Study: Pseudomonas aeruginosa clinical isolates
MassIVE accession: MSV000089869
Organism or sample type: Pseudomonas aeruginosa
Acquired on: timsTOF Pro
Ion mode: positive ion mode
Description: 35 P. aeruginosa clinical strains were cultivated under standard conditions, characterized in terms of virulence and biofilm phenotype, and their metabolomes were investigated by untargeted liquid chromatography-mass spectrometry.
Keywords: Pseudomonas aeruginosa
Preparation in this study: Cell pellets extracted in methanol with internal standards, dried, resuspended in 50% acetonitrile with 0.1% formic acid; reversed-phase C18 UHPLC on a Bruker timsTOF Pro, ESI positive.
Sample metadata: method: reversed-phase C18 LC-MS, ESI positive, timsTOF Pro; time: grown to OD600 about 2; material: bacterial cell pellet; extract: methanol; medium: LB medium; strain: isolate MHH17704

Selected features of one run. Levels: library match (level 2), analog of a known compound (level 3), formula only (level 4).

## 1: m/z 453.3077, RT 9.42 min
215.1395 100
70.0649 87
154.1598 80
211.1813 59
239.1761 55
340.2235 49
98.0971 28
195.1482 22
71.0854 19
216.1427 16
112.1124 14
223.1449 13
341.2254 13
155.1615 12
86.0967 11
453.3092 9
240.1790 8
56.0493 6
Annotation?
Likely formula C23H40N4O5 ([M+H]+, ion C23H41N4O5+). Estimated probability 0.94.
Annotated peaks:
- 453.3092 = C23H41N4O5+ precursor
- 340.2235 = C17H30N3O4+ (C6H11NO lost)
- 239.1761 = C13H23N2O2+
- 223.1449 = C12H19N2O2+
- 215.1395 = C10H19N2O3+
- 211.1813 = C12H23N2O+
- 154.1598 = C10H20N+
- 112.1124 = C7H14N+
- 98.0971 = C6H12N+
- 86.0967 = C5H12N+
- 71.0854 = C5H11+
- 70.0649 = C4H8N+
- 56.0493 = C3H6N+

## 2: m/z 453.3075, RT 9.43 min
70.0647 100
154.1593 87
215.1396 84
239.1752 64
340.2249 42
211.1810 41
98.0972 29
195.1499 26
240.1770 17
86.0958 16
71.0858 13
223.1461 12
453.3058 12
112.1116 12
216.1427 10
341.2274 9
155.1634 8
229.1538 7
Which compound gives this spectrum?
Likely formula C23H40N4O5 ([M+H]+, ion C23H41N4O5+). Estimated probability 0.94.
Annotated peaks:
- 453.3058 = C23H41N4O5+ precursor
- 340.2249 = C19H32O5+•
- 239.1752 = C13H23N2O2+
- 215.1396 = C10H19N2O3+
- 211.1810 = C12H23N2O+
- 195.1499 = C11H19N2O+
- 154.1593 = C10H20N+
- 112.1116 = C7H14N+
- 98.0972 = C6H12N+
- 86.0958 = C5H12N+
- 71.0858 = C5H11+
- 70.0647 = C4H8N+

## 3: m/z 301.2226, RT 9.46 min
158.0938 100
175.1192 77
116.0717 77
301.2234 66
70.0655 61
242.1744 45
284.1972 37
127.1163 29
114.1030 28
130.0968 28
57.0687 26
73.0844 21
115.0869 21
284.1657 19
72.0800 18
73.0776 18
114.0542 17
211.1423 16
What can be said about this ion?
Likely formula C14H28N4O3 ([M+H]+, ion C14H29N4O3+). Likely class: Carboxylic acids and derivatives. Estimated probability 0.94.
Annotated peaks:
- 301.2234 = C14H29N4O3+ precursor
- 284.1972 = C14H26N3O3+ (NH3 lost)
- 175.1192 = C6H15N4O2+ (C8H14O lost)
- 130.0968 = C5H12N3O+ (C9H17NO2 lost)
- 116.0717 = C5H10NO2+ (C9H19N3O lost)
- 115.0869 = C5H11N2O+ (C9H18N2O2 lost)
- 114.1030 = C5H12N3+ (C9H17NO3 lost)
- 114.0542 = C5H8NO2+ (C9H21N3O lost)
- 72.0800 = C4H10N+
- 70.0655 = C4H8N+
Possible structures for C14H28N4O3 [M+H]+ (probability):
- 5-(diaminomethylideneamino)-2-(octanoylamino)pentanoic acid, CCCCCCCC(=O)NC(CCCNC(=N)N)C(=O)O (in silico) (0.12)
- other (0.88)

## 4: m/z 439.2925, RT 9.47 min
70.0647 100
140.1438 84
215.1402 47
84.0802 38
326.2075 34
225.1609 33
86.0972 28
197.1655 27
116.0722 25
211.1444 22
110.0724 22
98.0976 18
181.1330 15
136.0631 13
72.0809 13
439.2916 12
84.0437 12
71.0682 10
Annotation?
Likely formula C22H38N4O5 ([M+H]+, ion C22H39N4O5+). Estimated probability 0.91.
Annotated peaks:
- 439.2916 = C22H39N4O5+ precursor
- 326.2075 = C16H28N3O4+ (C6H11NO lost)
- 225.1609 = C12H21N2O2+
- 215.1402 = C10H19N2O3+
- 211.1444 = C11H19N2O2+
- 197.1655 = C11H21N2O+
- 181.1330 = C10H17N2O+
- 140.1438 = C9H18N+
- 136.0631 = C7H8N2O+•
- 98.0976 = C6H12N+
- 86.0972 = C5H12N+
- 84.0802 = C5H10N+
- 84.0437 = C4H6NO+
- 72.0809 = C4H10N+
- 70.0647 = C4H8N+

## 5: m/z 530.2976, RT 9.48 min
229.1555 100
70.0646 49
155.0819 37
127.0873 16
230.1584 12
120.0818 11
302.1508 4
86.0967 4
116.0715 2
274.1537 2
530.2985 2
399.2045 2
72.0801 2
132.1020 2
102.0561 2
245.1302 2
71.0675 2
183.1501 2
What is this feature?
Likely formula C27H39N5O6 ([M+H]+, ion C27H40N5O6+). Likely class: Polypeptides. Estimated probability 0.99.
Annotated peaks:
- 530.2985 = C27H40N5O6+ precursor
- 302.1508 = C16H20N3O3+
- 229.1555 = C11H21N2O3+
- 155.0819 = C7H11N2O2+
- 127.0873 = C6H11N2O+
- 120.0818 = C8H10N+
- 70.0646 = C4H8N+
Possible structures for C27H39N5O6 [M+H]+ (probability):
- CCC(C)C(NC(=O)C1CCCN1C(=O)C(Cc1ccccc1)NC(=O)C1CCCN1C(=O)CN)C(=O)O (0.49)
- CC(C)CC(NC(=O)C1CCCN1C(=O)C(Cc1ccccc1)NC(=O)C1CCCN1C(=O)CN)C(=O)O (0.21)
- other (0.30)

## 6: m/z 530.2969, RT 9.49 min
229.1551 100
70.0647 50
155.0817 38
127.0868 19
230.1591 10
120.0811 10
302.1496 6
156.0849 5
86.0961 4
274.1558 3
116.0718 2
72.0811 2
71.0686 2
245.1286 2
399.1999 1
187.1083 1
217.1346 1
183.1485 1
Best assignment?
Likely formula C27H39N5O6 ([M+H]+, ion C27H40N5O6+). Likely class: Polypeptides. Estimated probability 0.99.
Annotated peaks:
- 302.1496 = C16H20N3O3+
- 229.1551 = C11H21N2O3+
- 155.0817 = C7H11N2O2+
- 127.0868 = C6H11N2O+
- 120.0811 = C8H10N+
- 70.0647 = C4H8N+
Possible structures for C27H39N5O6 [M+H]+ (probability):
- CCC(C)C(NC(=O)C1CCCN1C(=O)C(Cc1ccccc1)NC(=O)C1CCCN1C(=O)CN)C(=O)O (0.49)
- CC(C)CC(NC(=O)C1CCCN1C(=O)C(Cc1ccccc1)NC(=O)C1CCCN1C(=O)CN)C(=O)O (0.21)
- other (0.30)

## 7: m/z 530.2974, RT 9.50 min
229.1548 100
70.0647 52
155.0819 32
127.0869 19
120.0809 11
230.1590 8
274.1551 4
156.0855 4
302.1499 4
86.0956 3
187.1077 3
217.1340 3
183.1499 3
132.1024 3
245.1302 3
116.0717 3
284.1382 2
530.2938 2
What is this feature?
Likely formula C27H39N5O6 ([M+H]+, ion C27H40N5O6+). Likely class: Polypeptides. Estimated probability 0.99.
Annotated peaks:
- 530.2938 = C27H40N5O6+ precursor
- 274.1551 = C15H20N3O2+
- 229.1548 = C11H21N2O3+
- 155.0819 = C7H11N2O2+
- 127.0869 = C6H11N2O+
- 120.0809 = C8H10N+
- 70.0647 = C4H8N+
Possible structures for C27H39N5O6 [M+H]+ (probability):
- CCC(C)C(NC(=O)C1CCCN1C(=O)C(Cc1ccccc1)NC(=O)C1CCCN1C(=O)CN)C(=O)O (0.49)
- CC(C)CC(NC(=O)C1CCCN1C(=O)C(Cc1ccccc1)NC(=O)C1CCCN1C(=O)CN)C(=O)O (0.21)
- other (0.30)

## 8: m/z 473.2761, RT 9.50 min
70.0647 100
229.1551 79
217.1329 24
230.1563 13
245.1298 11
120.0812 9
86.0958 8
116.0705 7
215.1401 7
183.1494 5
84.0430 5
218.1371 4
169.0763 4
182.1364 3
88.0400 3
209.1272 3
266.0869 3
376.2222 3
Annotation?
The ion is C25H37N4O5+. Likely class: Polypeptides. Estimated probability 0.94.
Annotated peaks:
- 229.1551 = C11H21N2O3+
- 217.1329 = C13H17N2O+
- 215.1401 = C10H19N2O3+
- 183.1494 = C10H19N2O+
- 120.0812 = C8H10N+
- 116.0705 = C5H10NO2+
- 86.0958 = C5H12N+
- 70.0647 = C4H8N+

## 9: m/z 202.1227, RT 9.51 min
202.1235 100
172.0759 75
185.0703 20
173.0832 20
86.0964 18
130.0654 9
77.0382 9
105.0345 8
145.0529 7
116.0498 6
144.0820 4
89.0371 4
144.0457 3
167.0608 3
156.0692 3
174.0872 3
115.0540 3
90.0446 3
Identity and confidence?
Likely formula C13H15NO ([M+H]+, ion C13H16NO+). Likely class: Quinolines and derivatives. Estimated probability 0.95.
Annotated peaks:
- 202.1235 = C13H16NO+ precursor
- 173.0832 = C11H11NO+•
- 172.0759 = C11H10NO+ (C2H6 lost)
- 144.0820 = C10H10N+ (C3H6O lost)
- 130.0654 = C9H8N+ (C4H8O lost)
- 116.0498 = C8H6N+ (C5H10O lost)
- 115.0540 = C9H7+ (C4H9NO lost)
- 105.0345 = C7H5O+ (C6H11N lost)
- 86.0964 = C5H12N+ (C8H4O lost)
- 77.0382 = C6H5+ (C7H11NO lost)
Possible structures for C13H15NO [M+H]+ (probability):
- 2-butan-2-yl-1H-quinolin-4-one, CCC(C)c1cc(=O)c2ccccc2[nH]1 (0.31)
- other (0.69)

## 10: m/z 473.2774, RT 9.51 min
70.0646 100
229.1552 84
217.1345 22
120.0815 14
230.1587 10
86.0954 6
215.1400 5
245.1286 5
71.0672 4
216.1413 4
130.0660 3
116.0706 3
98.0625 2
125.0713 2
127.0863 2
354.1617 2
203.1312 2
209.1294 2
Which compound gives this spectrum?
The ion is C25H37N4O5+. Likely class: Polypeptides. Estimated probability 0.94.
Annotated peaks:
- 245.1286 = C14H17N2O2+
- 229.1552 = C11H21N2O3+
- 217.1345 = C13H17N2O+
- 215.1400 = C10H19N2O3+
- 120.0815 = C8H10N+
- 70.0646 = C4H8N+

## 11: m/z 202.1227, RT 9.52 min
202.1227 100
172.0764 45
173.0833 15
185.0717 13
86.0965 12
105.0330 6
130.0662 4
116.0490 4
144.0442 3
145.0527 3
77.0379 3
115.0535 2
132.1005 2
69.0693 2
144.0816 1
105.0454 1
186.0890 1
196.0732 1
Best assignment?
Likely formula C13H15NO ([M+H]+, ion C13H16NO+). Likely class: Quinolines and derivatives. Estimated probability 0.96.
Annotated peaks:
- 202.1227 = C13H16NO+ precursor
- 173.0833 = C11H11NO+•
- 172.0764 = C11H10NO+ (C2H6 lost)
- 144.0442 = C9H6NO+ (C4H10 lost)
- 130.0662 = C9H8N+ (C4H8O lost)
- 116.0490 = C8H6N+ (C5H10O lost)
- 115.0535 = C9H7+ (C4H9NO lost)
- 105.0330 = C7H5O+ (C6H11N lost)
- 86.0965 = C5H12N+ (C8H4O lost)
- 77.0379 = C6H5+ (C7H11NO lost)
- 69.0693 = C5H9+ (C8H7NO lost)
Possible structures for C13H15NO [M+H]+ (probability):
- 2-butan-2-yl-1H-quinolin-4-one, CCC(C)c1cc(=O)c2ccccc2[nH]1 (0.31)
- other (0.69)

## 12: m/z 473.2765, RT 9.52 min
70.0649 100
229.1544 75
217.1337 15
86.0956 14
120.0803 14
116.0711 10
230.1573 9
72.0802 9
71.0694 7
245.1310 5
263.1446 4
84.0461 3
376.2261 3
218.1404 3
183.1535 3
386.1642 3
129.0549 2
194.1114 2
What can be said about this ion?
Likely formula C25H36N4O5 ([M+H]+, ion C25H37N4O5+). Likely class: Polypeptides. Estimated probability 0.91.
Annotated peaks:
- 229.1544 = C11H21N2O3+
- 217.1337 = C13H17N2O+
- 120.0803 = C8H10N+
- 116.0711 = C5H10NO2+
- 86.0956 = C5H12N+
- 72.0802 = C4H10N+
- 70.0649 = C4H8N+
Possible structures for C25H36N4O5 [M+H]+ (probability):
- CCC(C)C(NC(=O)C1CCCN1C(=O)C(Cc1ccccc1)NC(=O)C1CCCN1)C(=O)O (in silico) (0.16)
- CC(C)CC(NC(=O)C1CCCN1C(=O)C(Cc1ccccc1)NC(=O)C1CCCN1)C(=O)O (in silico) (0.05)
- other (0.79)

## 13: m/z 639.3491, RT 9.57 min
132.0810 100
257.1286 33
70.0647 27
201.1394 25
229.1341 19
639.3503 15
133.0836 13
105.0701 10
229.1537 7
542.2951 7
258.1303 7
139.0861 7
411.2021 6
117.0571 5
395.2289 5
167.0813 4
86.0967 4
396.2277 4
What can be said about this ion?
Likely formula C33H46N6O7 ([M+H]+, ion C33H47N6O7+). Estimated probability 0.93.
Annotated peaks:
- 639.3503 = C33H47N6O7+ precursor
- 411.2021 = C22H27N4O4+
- 395.2289 = C19H31N4O5+
- 257.1286 = C15H17N2O2+
- 229.1341 = C14H17N2O+
- 201.1394 = C13H17N2+
- 167.0813 = C8H11N2O2+
- 139.0861 = C7H11N2O+
- 132.0810 = C9H10N+
- 105.0701 = C8H9+
- 86.0967 = C5H12N+
- 70.0647 = C4H8N+

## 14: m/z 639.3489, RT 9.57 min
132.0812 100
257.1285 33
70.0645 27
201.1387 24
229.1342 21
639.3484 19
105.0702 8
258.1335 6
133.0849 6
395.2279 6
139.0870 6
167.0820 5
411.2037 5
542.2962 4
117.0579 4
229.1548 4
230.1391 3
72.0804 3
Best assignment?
Likely formula C33H46N6O7 ([M+H]+, ion C33H47N6O7+). Estimated probability 0.93.
Annotated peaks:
- 639.3484 = C33H47N6O7+ precursor
- 542.2962 = C28H40N5O6+ (C5H7NO lost)
- 411.2037 = C22H27N4O4+
- 257.1285 = C15H17N2O2+
- 229.1548 = C11H21N2O3+
- 229.1342 = C14H17N2O+
- 201.1387 = C13H17N2+
- 167.0820 = C8H11N2O2+
- 139.0870 = C7H11N2O+
- 132.0812 = C9H10N+
- 105.0702 = C8H9+
- 70.0645 = C4H8N+

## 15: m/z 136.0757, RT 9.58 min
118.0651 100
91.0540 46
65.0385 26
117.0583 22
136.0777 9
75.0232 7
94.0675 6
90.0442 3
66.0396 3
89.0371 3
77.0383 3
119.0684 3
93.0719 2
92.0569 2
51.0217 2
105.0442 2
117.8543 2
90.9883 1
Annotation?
Putatively 2'-Aminoacetophenone (C8H9NO, [M+H]+): CC(=O)c1ccccc1N Could also be 2-Aminoacetophenone (NCC(=O)c1ccccc1). (Organooxygen compounds).
Annotated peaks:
- 118.0651 = C8H8N+ (H2O lost)
- 117.0583 = C8H7N+•
- 91.0540 = C7H7+ (CH3NO lost)
- 77.0383 = C6H5+ (C2H5NO lost)
- 65.0385 = C5H5+ (C3H5NO lost)

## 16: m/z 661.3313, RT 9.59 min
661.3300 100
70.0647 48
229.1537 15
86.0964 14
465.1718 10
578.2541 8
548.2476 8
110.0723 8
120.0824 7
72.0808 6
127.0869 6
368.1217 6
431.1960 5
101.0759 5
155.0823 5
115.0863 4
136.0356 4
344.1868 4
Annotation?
Likely formula C33H46N6O7 ([M+Na]+, ion C33H46N6NaO7+). This ion alone may not settle the call. Estimated probability 0.90.
Annotated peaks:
- 661.3300 = C33H46N6NaO7+ precursor
- 548.2476 = C27H35N5NaO6+ (C6H11NO lost)
- 155.0823 = C7H11N2O2+
- 127.0869 = C6H11N2O+
- 115.0863 = C5H11N2O+
- 110.0723 = C5H8N3+
- 86.0964 = C5H12N+
- 72.0808 = C4H10N+
- 70.0647 = C4H8N+

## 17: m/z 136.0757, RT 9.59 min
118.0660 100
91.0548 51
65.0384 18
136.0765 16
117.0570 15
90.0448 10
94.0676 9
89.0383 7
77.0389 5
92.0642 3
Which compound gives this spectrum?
C8H9NO, seen as [M+H]+. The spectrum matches 2'-Aminoacetophenone, CC(=O)c1ccccc1N (MSI level 2). Alternative with the same formula: 2-Aminoacetophenone (NCC(=O)c1ccccc1).
Annotated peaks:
- 136.0765 = C8H10NO+ precursor
- 118.0660 = C8H8N+ (H2O lost)
- 117.0570 = C8H7N+•
- 91.0548 = C7H7+ (CH3NO lost)
- 89.0383 = C7H5+ (CH5NO lost)
- 77.0389 = C6H5+ (C2H5NO lost)
- 65.0384 = C5H5+ (C3H5NO lost)

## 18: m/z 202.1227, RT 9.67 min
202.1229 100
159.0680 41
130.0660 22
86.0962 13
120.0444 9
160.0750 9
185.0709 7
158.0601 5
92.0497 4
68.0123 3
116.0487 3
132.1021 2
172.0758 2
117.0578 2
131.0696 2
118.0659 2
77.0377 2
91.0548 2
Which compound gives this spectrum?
Likely formula C13H15NO ([M+H]+, ion C13H16NO+). Likely class: Quinolines and derivatives. Estimated probability 0.98.
Annotated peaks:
- 202.1229 = C13H16NO+ precursor
- 172.0758 = C11H10NO+ (C2H6 lost)
- 160.0750 = C10H10NO+ (C3H6 lost)
- 159.0680 = C10H9NO+•
- 158.0601 = C10H8NO+ (C3H8 lost)
- 130.0660 = C9H8N+ (C4H8O lost)
- 120.0444 = C7H6NO+ (C6H10 lost)
- 118.0659 = C8H8N+ (C5H8O lost)
- 116.0487 = C8H6N+ (C5H10O lost)
- 92.0497 = C6H6N+ (C7H10O lost)
- 86.0962 = C5H12N+ (C8H4O lost)
- 68.0123 = C3H2NO+ (C10H14 lost)
Possible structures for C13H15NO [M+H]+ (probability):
- 2-butyl-1H-quinolin-4-one, CCCCc1cc(=O)c2ccccc2[nH]1 (0.38)
- 2-(2-methylpropyl)-1H-quinolin-4-one, CC(C)Cc1cc(=O)c2ccccc2[nH]1 (0.16)
- other (0.46)

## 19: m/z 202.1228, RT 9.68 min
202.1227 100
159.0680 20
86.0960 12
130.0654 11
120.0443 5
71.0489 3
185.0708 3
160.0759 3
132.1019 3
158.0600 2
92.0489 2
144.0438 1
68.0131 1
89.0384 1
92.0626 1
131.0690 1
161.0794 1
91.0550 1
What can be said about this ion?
Likely formula C13H15NO ([M+H]+, ion C13H16NO+). Likely class: Quinolines and derivatives. Estimated probability 0.99.
Annotated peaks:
- 202.1227 = C13H16NO+ precursor
- 160.0759 = C10H10NO+ (C3H6 lost)
- 159.0680 = C10H9NO+•
- 158.0600 = C10H8NO+ (C3H8 lost)
- 144.0438 = C9H6NO+ (C4H10 lost)
- 130.0654 = C9H8N+ (C4H8O lost)
- 120.0443 = C7H6NO+ (C6H10 lost)
- 92.0489 = C6H6N+ (C7H10O lost)
- 89.0384 = C7H5+ (C6H11NO lost)
- 86.0960 = C5H12N+ (C8H4O lost)
- 71.0489 = C4H7O+ (C9H9N lost)
- 68.0131 = C3H2NO+ (C10H14 lost)
Possible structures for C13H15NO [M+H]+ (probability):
- 2-butyl-1H-quinolin-4-one, CCCCc1cc(=O)c2ccccc2[nH]1 (0.38)
- 2-(2-methylpropyl)-1H-quinolin-4-one, CC(C)Cc1cc(=O)c2ccccc2[nH]1 (0.16)
- other (0.46)

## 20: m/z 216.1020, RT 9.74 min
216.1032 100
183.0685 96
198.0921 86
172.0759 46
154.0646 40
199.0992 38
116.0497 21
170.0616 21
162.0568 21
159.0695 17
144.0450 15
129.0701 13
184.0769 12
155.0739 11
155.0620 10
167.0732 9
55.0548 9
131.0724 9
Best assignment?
Likely formula C13H13NO2 ([M+H]+, ion C13H14NO2+). Estimated probability 0.94.
Annotated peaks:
- 216.1032 = C13H14NO2+ precursor
- 199.0992 = C13H13NO+•
- 198.0921 = C13H12NO+ (H2O lost)
- 184.0769 = C12H10NO+ (CH4O lost)
- 183.0685 = C12H9NO+•
- 172.0759 = C11H10NO+ (C2H4O lost)
- 155.0739 = C11H9N+•
- 154.0646 = C11H8N+ (C2H6O2 lost)
- 144.0450 = C9H6NO+ (C4H8O lost)
- 129.0701 = C10H9+ (C3H5NO2 lost)
- 116.0497 = C8H6N+ (C5H8O2 lost)
- 55.0548 = C4H7+ (C9H7NO2 lost)

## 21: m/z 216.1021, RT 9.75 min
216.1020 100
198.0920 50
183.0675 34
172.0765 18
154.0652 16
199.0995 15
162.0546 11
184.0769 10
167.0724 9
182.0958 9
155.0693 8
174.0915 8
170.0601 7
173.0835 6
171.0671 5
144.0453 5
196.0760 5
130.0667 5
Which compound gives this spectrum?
The ion is C13H14NO2+. Estimated probability 1.00.
Annotated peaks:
- 216.1020 = C13H14NO2+ precursor
- 199.0995 = C13H13NO+•
- 198.0920 = C13H12NO+ (H2O lost)
- 184.0769 = C12H10NO+ (CH4O lost)
- 183.0675 = C12H9NO+•
- 174.0915 = C11H12NO+ (C2H2O lost)
- 173.0835 = C11H11NO+•
- 172.0765 = C11H10NO+ (C2H4O lost)
- 170.0601 = C11H8NO+ (C2H6O lost)
- 167.0724 = C12H9N+•
- 162.0546 = C9H8NO2+ (C4H6 lost)
- 154.0652 = C11H8N+ (C2H6O2 lost)
- 144.0453 = C9H6NO+ (C4H8O lost)

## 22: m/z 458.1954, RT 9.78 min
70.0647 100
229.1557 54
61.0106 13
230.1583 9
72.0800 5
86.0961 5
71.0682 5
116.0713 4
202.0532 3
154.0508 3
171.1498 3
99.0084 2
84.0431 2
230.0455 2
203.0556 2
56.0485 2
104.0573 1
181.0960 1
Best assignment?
The ion is C20H32N3O7S+. Likely class: Carboxylic acids and derivatives. Estimated probability 0.99.
Annotated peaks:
- 229.1557 = C11H21N2O3+
- 86.0961 = C5H12N+
- 72.0800 = C4H10N+
- 70.0647 = C4H8N+
- 61.0106 = C2H5S+

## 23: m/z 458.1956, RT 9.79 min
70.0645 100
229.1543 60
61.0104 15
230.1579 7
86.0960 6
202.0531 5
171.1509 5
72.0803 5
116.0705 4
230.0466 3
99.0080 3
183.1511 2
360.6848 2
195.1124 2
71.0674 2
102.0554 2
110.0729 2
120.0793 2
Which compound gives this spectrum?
The ion is C20H32N3O7S+. Likely class: Carboxylic acids and derivatives. Estimated probability 0.99.
Annotated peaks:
- 229.1543 = C11H21N2O3+
- 202.0531 = C8H12NO3S+
- 86.0960 = C5H12N+
- 72.0803 = C4H10N+
- 70.0645 = C4H8N+
- 61.0104 = C2H5S+

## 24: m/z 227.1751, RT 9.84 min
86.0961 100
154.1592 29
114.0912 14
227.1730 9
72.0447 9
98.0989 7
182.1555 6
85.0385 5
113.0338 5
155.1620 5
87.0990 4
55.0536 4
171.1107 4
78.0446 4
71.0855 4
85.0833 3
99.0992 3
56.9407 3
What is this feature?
Likely formula C12H22N2O2 ([M+H]+, ion C12H23N2O2+). Likely class: Carboxylic acids and derivatives. Estimated probability 0.95.
Annotated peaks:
- 227.1730 = C12H23N2O2+ precursor
- 154.1592 = C10H20N+ (C2H3NO2 lost)
- 114.0912 = C6H12NO+ (C6H11NO lost)
- 113.0338 = C4H5N2O2+ (C8H18 lost)
- 86.0961 = C5H12N+ (C7H11NO2 lost)
- 72.0447 = C3H6NO+ (C9H17NO lost)
Possible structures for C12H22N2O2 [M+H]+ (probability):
- Cyclo(L-leucyl-leucyl), CC(C)CC1NC(=O)C(CC(C)C)NC1=O (0.51)
- Cyclo-(Leu-Ile), CCC(C)C1N=C(O)C(CC(C)C)N=C1O (0.04)
- other (0.45)

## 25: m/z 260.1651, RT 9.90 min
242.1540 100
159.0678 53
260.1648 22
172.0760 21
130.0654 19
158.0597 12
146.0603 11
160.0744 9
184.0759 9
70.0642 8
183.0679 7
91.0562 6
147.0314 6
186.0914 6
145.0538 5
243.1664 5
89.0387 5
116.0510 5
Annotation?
Likely formula C16H21NO2 ([M+H]+, ion C16H22NO2+). Estimated probability 0.95.
Annotated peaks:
- 260.1648 = C16H22NO2+ precursor
- 242.1540 = C16H20NO+ (H2O lost)
- 186.0914 = C12H12NO+ (C4H10O lost)
- 172.0760 = C11H10NO+ (C5H12O lost)
- 159.0678 = C10H9NO+•
- 158.0597 = C10H8NO+ (C6H14O lost)
- 146.0603 = C9H8NO+ (C7H14O lost)
- 130.0654 = C9H8N+ (C7H14O2 lost)
- 89.0387 = C7H5+ (C9H17NO2 lost)
- 70.0642 = C4H8N+ (C12H14O2 lost)
Possible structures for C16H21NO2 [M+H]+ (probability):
- 2-(1-hydroxyheptyl)-1H-quinolin-4-one, CCCCCCC(O)c1cc(=O)c2ccccc2[nH]1 (0.26)
- 2-(7-hydroxyheptyl)-1H-quinolin-4-one, O=c1cc(CCCCCCCO)[nH]c2ccccc12 (0.04)
- 2-heptyl-3-hydroxy-3H-quinolin-4-one, CCCCCCCC1=Nc2ccccc2C(=O)C1O (0.03)
- other (0.67)

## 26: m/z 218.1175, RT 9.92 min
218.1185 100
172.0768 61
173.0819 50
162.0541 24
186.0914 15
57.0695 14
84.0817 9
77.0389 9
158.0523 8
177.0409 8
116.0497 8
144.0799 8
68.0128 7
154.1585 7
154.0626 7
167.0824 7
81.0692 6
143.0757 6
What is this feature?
The ion is C13H16NO2+. Estimated probability 0.99.
Annotated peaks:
- 218.1185 = C13H16NO2+ precursor
- 186.0914 = C12H12NO+ (CH4O lost)
- 172.0768 = C11H10NO+ (C2H6O lost)
- 116.0497 = C8H6N+ (C5H10O2 lost)
- 84.0817 = C5H10N+ (C8H6O2 lost)
- 81.0692 = C6H9+ (C7H7NO2 lost)
- 77.0389 = C6H5+ (C7H11NO2 lost)
- 68.0128 = C3H2NO+ (C10H14O lost)
- 57.0695 = C4H9+ (C9H7NO2 lost)

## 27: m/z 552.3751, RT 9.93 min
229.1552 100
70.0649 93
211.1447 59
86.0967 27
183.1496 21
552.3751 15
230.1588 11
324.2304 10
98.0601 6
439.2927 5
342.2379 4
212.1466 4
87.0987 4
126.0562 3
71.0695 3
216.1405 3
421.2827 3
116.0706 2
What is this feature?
Likely formula C28H49N5O6 ([M+H]+, ion C28H50N5O6+). Likely class: Carboxylic acids and derivatives. Estimated probability 0.92.
Annotated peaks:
- 552.3751 = C28H50N5O6+ precursor
- 439.2927 = C22H39N4O5+ (C6H11NO lost)
- 229.1552 = C11H21N2O3+
- 211.1447 = C11H19N2O2+
- 183.1496 = C10H19N2O+
- 98.0601 = C5H8NO+
- 86.0967 = C5H12N+
- 70.0649 = C4H8N+
Possible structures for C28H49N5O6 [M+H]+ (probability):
- CC(C)CC(N)C(=O)N1CCCC1C(=O)NC(CC(C)C)C(=O)N1CCCC1C(=O)NC(CC(C)C)C(=O)O (0.23)
- CCC(C)C(N)C(=O)N1CCCC1C(=O)NC(C(=O)N1CCCC1C(=O)NC(C(=O)O)C(C)CC)C(C)CC (in silico) (0.08)
- other (0.69)

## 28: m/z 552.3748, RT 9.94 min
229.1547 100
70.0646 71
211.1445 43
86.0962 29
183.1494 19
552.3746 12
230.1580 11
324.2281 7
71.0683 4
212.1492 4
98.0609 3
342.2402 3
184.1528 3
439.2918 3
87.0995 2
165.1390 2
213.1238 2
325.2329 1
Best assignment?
Likely formula C28H49N5O6 ([M+H]+, ion C28H50N5O6+). Likely class: Carboxylic acids and derivatives. Estimated probability 0.92.
Annotated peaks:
- 552.3746 = C28H50N5O6+ precursor
- 324.2281 = C17H30N3O3+
- 229.1547 = C11H21N2O3+
- 211.1445 = C11H19N2O2+
- 183.1494 = C10H19N2O+
- 86.0962 = C5H12N+
- 70.0646 = C4H8N+
Possible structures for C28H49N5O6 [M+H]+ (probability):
- CC(C)CC(N)C(=O)N1CCCC1C(=O)NC(CC(C)C)C(=O)N1CCCC1C(=O)NC(CC(C)C)C(=O)O (0.23)
- CCC(C)C(N)C(=O)N1CCCC1C(=O)NC(C(=O)N1CCCC1C(=O)NC(C(=O)O)C(C)CC)C(C)CC (in silico) (0.08)
- other (0.69)

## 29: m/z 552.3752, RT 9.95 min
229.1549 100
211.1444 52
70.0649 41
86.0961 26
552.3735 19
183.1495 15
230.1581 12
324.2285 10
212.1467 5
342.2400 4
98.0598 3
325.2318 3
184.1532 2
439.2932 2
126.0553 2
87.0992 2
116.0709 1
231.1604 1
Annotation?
Likely formula C28H49N5O6 ([M+H]+, ion C28H50N5O6+). Likely class: Carboxylic acids and derivatives. Estimated probability 0.97.
Annotated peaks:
- 552.3735 = C28H50N5O6+ precursor
- 342.2400 = C17H32N3O4+
- 324.2285 = C17H30N3O3+
- 229.1549 = C11H21N2O3+
- 211.1444 = C11H19N2O2+
- 183.1495 = C10H19N2O+
- 86.0961 = C5H12N+
- 70.0649 = C4H8N+
Possible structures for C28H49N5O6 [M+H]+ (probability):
- CC(C)CC(N)C(=O)N1CCCC1C(=O)NC(CC(C)C)C(=O)N1CCCC1C(=O)NC(CC(C)C)C(=O)O (0.33)
- CCC(C)C(N)C(=O)N1CCCC1C(=O)NC(C(=O)N1CCCC1C(=O)NC(C(=O)O)C(C)CC)C(C)CC (in silico) (0.10)
- other (0.57)
